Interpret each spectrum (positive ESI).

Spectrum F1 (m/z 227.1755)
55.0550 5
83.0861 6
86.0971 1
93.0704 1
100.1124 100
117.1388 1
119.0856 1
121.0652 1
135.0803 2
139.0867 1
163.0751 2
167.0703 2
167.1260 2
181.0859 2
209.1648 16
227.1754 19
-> Ion formula C12H23N2O2+; adduct and structure open. Estimated probability 1.00. Observed at 2.2 min.

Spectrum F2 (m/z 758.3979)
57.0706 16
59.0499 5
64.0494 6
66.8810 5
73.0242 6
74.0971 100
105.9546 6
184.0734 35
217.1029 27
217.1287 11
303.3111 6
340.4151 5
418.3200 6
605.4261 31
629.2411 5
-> Not annotated. Observed at 10.9 min.

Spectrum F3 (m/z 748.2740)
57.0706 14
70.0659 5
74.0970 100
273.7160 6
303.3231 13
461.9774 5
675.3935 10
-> Not annotated. Observed at 11.1 min.

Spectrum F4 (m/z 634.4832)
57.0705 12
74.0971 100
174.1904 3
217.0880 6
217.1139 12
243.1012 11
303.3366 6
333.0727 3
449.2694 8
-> No confident match or formula. Observed at 11.5 min.

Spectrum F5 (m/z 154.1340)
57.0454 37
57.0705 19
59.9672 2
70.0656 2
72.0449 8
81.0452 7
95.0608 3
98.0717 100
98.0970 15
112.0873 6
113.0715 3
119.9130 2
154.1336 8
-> Main product ions: 98.0717 C4H8N3+, 57.0705 C4H9+, 57.0454 C2H5N2+. Ion C8H16N3+, likely [M+H]+ of C8H15N3; structure open. Estimated probability 0.94. Observed at 11.5 min.

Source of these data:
Source given for the study: environmental samples
MS platform: Q Exactive HF
Preparation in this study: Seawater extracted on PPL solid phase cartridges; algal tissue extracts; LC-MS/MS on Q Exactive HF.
Run details: extract: PPL solid phase extraction; setting: kelp forest site 2; water position: Mid_water; material: seawater dissolved organic matter
Study: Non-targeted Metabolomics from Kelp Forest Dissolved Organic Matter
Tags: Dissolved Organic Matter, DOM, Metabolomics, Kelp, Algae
